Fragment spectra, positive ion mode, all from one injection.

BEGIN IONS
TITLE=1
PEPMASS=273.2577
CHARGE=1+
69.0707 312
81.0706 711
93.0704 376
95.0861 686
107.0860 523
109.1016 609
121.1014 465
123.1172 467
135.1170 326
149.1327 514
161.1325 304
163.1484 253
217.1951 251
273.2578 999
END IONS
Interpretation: Ion formula C20H33+; adduct and structure open. Confidence 1.00. Collision energy 27.5.
Annotated peaks: 69.0707 = C5H9+; 81.0706 = C6H9+; 93.0704 = C7H9+; 95.0861 = C7H11+; 107.0860 = C8H11+; 109.1016 = C8H13+; 121.1014 = C9H13+; 123.1172 = C9H15+; 135.1170 = C10H15+; 149.1327 = C11H17+; 161.1325 = C12H17+; 163.1484 = C12H19+; 217.1951 = C16H25+; 273.2578 = C20H33+ (precursor)

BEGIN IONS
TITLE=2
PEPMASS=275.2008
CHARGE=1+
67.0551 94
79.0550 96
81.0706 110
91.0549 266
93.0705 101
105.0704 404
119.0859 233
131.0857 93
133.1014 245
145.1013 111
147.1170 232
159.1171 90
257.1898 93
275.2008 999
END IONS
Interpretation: Ion formula C18H27O2+; adduct and structure open. Confidence 1.00. Collision energy 27.5.
Annotated peaks: 67.0551 = C5H7+; 79.0550 = C6H7+; 81.0706 = C6H9+; 91.0549 = C7H7+; 93.0705 = C7H9+; 105.0704 = C8H9+; 119.0859 = C9H11+; 131.0857 = C10H11+; 133.1014 = C10H13+; 145.1013 = C11H13+; 147.1170 = C11H15+; 159.1171 = C12H15+; 257.1898 = C18H25O+; 275.2008 = C18H27O2+ (precursor)

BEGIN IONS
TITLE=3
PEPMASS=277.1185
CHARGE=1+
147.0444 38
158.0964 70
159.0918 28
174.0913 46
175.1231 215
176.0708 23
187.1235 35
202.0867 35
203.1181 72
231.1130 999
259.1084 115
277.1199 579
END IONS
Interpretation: Likely formula C14H16N2O4 ([M+H]+, ion C14H17N2O4+). Confidence 0.84. Collision energy 27.5.
Annotated peaks: 158.0964 = C11H12N+; 174.0913 = C11H12NO+; 175.1231 = C11H15N2+; 203.1181 = C12H15N2O+; 231.1130 = C13H15N2O2+; 259.1084 = C14H15N2O3+; 277.1199 = C14H17N2O4+ (precursor)

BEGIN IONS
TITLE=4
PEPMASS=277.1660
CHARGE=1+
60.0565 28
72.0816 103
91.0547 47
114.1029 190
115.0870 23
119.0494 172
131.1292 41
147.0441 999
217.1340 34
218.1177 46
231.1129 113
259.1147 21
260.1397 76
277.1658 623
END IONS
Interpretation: Coumaroyl agmatine, C14H20N4O2, [M+H]+, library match (level 2). SMILES NC(N)=NCCCCNC(=O)C=Cc1ccc(O)cc1. Collision energy 27.5.
Annotated peaks: 72.0816 = C4H10N+; 91.0547 = C7H7+ benzyl/tropylium; 114.1029 = C5H12N3+; 115.0870 = C5H11N2O+; 119.0494 = C8H7O+; 131.1292 = C5H15N4+; 147.0441 = C9H7O2+ coumaroyl acylium; 217.1340 = C13H17N2O+; 218.1177 = C13H16NO2+; 260.1397 = C14H18N3O2+; 277.1658 = C14H21N4O2+ (precursor)

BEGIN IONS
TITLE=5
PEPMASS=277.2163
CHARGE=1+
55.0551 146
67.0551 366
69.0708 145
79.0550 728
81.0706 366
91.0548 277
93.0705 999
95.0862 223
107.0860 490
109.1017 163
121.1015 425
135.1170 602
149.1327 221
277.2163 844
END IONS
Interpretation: FA 18:3;O, C18H30O3, [M+H-H2O]+ (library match). Collision energy 27.5.
Annotated peaks: 55.0551 = C4H7+; 67.0551 = C5H7+; 69.0708 = C5H9+; 79.0550 = C6H7+; 81.0706 = C6H9+; 91.0548 = C7H7+; 93.0705 = C7H9+; 95.0862 = C7H11+; 107.0860 = C8H11+; 109.1017 = C8H13+; 121.1015 = C9H13+; 135.1170 = C10H15+; 149.1327 = C11H17+; 277.2163 = C18H29O2+ (precursor)

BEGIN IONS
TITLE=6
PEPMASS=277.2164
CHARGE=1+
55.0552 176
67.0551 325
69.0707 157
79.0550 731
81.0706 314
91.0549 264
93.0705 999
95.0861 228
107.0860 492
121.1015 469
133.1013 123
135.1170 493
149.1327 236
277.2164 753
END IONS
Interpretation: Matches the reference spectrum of FA 18:3;O: C18H30O3, ion [M+H-H2O]+. Collision energy 27.5.
Annotated peaks: 55.0552 = C4H7+; 67.0551 = C5H7+; 69.0707 = C5H9+; 79.0550 = C6H7+; 81.0706 = C6H9+; 91.0549 = C7H7+; 93.0705 = C7H9+; 95.0861 = C7H11+; 107.0860 = C8H11+; 121.1015 = C9H13+; 133.1013 = C10H13+; 135.1170 = C10H15+; 149.1327 = C11H17+; 277.2164 = C18H29O2+ (precursor)

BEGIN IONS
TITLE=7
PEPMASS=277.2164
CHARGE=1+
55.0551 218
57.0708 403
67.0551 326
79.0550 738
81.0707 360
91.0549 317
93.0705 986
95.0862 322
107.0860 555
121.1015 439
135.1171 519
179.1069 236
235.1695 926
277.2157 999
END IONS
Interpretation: Ion formula C18H29O2+; adduct and structure open. Confidence 1.00. Collision energy 27.5.
Annotated peaks: 55.0551 = C4H7+; 57.0708 = C4H9+; 67.0551 = C5H7+; 79.0550 = C6H7+; 81.0707 = C6H9+; 91.0549 = C7H7+; 93.0705 = C7H9+; 95.0862 = C7H11+; 107.0860 = C8H11+; 121.1015 = C9H13+; 135.1171 = C10H15+; 179.1069 = C11H15O2+; 235.1695 = C15H23O2+; 277.2157 = C18H29O2+ (precursor)

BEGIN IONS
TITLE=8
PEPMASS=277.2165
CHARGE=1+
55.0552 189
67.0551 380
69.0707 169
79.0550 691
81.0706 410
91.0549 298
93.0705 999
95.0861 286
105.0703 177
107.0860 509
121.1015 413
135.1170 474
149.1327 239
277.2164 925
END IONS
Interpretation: Ion formula C18H29O2+; adduct and structure open. Confidence 1.00. Collision energy 27.5.
Annotated peaks: 55.0552 = C4H7+; 67.0551 = C5H7+; 69.0707 = C5H9+; 79.0550 = C6H7+; 81.0706 = C6H9+; 91.0549 = C7H7+; 93.0705 = C7H9+; 95.0861 = C7H11+; 105.0703 = C8H9+; 107.0860 = C8H11+; 121.1015 = C9H13+; 135.1170 = C10H15+; 149.1327 = C11H17+; 277.2164 = C18H29O2+ (precursor)

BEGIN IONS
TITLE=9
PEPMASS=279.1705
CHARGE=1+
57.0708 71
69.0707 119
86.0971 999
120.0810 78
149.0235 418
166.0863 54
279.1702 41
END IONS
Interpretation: Likely formula C15H22N2O3 ([M+H]+, ion C15H23N2O3+). Likely class: Carboxylic acids and derivatives. Confidence 0.99. Collision energy 27.5.
Ranked candidates for C15H22N2O3 [M+H]+: H-Ile-Phe, CCC(C)C(N)C(=O)NC(Cc1ccccc1)C(=O)O, p=0.17; H-Leu-Phe-OH, CC(C)CC(N)C(=O)NC(Cc1ccccc1)C(=O)O, p=0.06; not listed, p=0.77
Annotated peaks: 57.0708 = C4H9+; 69.0707 = C5H9+; 86.0971 = C5H12N+; 120.0810 = C8H10N+; 149.0235 = C8H5O3+; 166.0863 = C9H12NO2+; 279.1702 = C15H23N2O3+ (precursor)

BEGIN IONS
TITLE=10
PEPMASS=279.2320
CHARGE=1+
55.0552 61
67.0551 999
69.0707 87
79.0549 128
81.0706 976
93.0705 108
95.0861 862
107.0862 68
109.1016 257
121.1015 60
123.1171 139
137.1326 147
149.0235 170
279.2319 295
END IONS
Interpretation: Ion formula C18H31O2+; adduct and structure open. Likely class: Fatty Acyls. Confidence 1.00. Collision energy 27.5.
Annotated peaks: 55.0552 = C4H7+; 67.0551 = C5H7+; 69.0707 = C5H9+; 79.0549 = C6H7+; 81.0706 = C6H9+; 93.0705 = C7H9+; 95.0861 = C7H11+; 107.0862 = C8H11+; 109.1016 = C8H13+; 121.1015 = C9H13+; 123.1171 = C9H15+; 137.1326 = C10H17+; 279.2319 = C18H31O2+ (precursor)

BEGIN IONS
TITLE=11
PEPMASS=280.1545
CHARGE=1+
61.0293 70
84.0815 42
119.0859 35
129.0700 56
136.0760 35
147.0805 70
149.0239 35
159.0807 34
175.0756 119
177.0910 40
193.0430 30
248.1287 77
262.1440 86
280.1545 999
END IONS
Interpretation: Ion formula C15H22NO4+; adduct and structure open. Confidence 1.00. Collision energy 27.5.
Annotated peaks: 61.0293 = C2H5O2+; 84.0815 = C5H10N+; 119.0859 = C9H11+; 129.0700 = C10H9+; 136.0760 = C8H10NO+; 147.0805 = C10H11O+; 149.0239 = C8H5O3+; 159.0807 = C11H11O+; 175.0756 = C11H11O2+; 177.0910 = C11H13O2+; 248.1287 = C14H18NO3+; 262.1440 = C15H20NO3+; 280.1545 = C15H22NO4+ (precursor)

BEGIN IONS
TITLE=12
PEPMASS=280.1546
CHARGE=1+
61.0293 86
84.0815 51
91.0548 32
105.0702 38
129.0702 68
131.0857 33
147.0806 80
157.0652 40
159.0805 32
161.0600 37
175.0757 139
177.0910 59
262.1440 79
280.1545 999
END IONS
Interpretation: Ion formula C15H22NO4+; adduct and structure open. Confidence 1.00. Collision energy 27.5.
Annotated peaks: 61.0293 = C2H5O2+; 84.0815 = C5H10N+; 91.0548 = C7H7+; 105.0702 = C8H9+; 129.0702 = C10H9+; 131.0857 = C10H11+; 147.0806 = C10H11O+; 159.0805 = C11H11O+; 161.0600 = C10H9O2+; 175.0757 = C11H11O2+; 177.0910 = C11H13O2+; 262.1440 = C15H20NO3+; 280.1545 = C15H22NO4+ (precursor)

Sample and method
Species named by the depositors: Erythrina variegata
Acquired on: Q Exactive
Study: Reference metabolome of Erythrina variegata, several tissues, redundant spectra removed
